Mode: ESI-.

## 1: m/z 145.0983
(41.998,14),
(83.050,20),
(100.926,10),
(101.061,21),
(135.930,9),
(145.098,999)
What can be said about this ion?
Likely formula C6H14N2O2 ([M-H]-, ion C6H13N2O2-). (p = 1.00). RT = 533 s Energy setting: 77.
Peak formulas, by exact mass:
  145.098: precursor
  101.061: C5H9O2- loss of CH4N2
  83.050: C5H7O- loss of CH6N2O
  41.998: CNO-

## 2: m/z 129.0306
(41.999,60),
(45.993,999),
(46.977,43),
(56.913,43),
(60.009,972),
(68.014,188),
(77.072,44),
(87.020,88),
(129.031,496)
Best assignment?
Ion formula C4H5N2O3-; adduct and structure open. (p = 0.99). RT = 626 s Energy setting: 77.
Peak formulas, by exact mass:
  129.031: precursor
  87.020: C2H3N2O2- loss of C2H2O
  68.014: C3H2NO- loss of CH3NO2
  60.009: CH2NO2- loss of C3H3NO
  41.999: CNO- loss of C3H5NO2

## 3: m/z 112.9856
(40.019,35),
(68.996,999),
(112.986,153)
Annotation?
Ion formula C2F3O2-; adduct and structure open. Class: Carboxylic acids and derivatives. Possibly formed in the source. (p = 1.00). RT = 635 s Energy setting: 77.
Peak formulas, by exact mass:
  112.986: precursor
  68.996: CF3- loss of CO2

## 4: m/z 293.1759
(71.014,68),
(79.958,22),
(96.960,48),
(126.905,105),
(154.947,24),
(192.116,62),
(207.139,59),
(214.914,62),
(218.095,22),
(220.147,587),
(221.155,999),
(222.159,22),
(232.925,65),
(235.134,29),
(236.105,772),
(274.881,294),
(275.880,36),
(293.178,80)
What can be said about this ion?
Putatively 6-Gingerol (C17H26O4, [M-H]-): CCCCCC(O)CC(=O)CCc1ccc(O)c(OC)c1. RT = 640 s Energy setting: 77.
Peak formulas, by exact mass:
  293.178: precursor
  236.105: C13H16O4-•
  235.134: C14H19O3- loss of C3H6O
  221.155: C14H21O2- loss of C3H4O2
  220.147: C14H20O2-•
  207.139: C13H19O2- loss of C4H6O2
  71.014: C3H3O2-

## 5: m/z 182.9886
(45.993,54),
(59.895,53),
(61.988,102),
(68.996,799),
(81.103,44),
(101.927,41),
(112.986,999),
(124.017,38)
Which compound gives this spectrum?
Ion formula C3HF6O2-; adduct and structure open. (p = 0.99). RT = 651 s Energy setting: 77.
Peak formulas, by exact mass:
  112.986: C2F3O2- loss of CHF3
  68.996: CF3-

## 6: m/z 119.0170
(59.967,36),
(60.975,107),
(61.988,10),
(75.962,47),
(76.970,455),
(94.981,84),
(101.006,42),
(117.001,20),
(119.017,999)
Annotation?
Ion formula probably C4H7O2S-. (p = 0.51). RT = 675 s Energy setting: 77.
Peak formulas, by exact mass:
  119.017: precursor
  101.006: C4H5OS- loss of H2O
  76.970: CHO2S- loss of C3H6
  60.975: CHOS- loss of C3H6O

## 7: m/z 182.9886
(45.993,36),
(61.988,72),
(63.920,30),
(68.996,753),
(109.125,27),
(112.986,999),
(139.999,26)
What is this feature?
Ion formula C3HF6O2-; adduct and structure open. (p = 0.99). RT = 696 s Energy setting: 77.
Peak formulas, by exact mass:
  112.986: C2F3O2- loss of CHF3
  68.996: CF3-

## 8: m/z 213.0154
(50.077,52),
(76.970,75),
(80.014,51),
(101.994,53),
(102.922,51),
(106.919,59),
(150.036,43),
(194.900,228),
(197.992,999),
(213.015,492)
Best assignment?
Ion formula C7H5N2O6-; adduct and structure open. (p = 0.97). RT = 698 s Energy setting: 77.
Peak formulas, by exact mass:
  213.015: precursor
  80.014: C4H2NO-

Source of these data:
Sample origin: Mus musculus
Acquired on: Thermo orbitrap exploris 240
Sample: time: 2 h; treatment: 13C-labelled BCAA (Leu, Ile, Val) tracer; material: differentiated brown adipocytes; genotype: control (empty vector); Cell; chromatography: HILIC; ACQUITY UPLC BEH Amide (100 × 2.1mm, 1.7um)
Project: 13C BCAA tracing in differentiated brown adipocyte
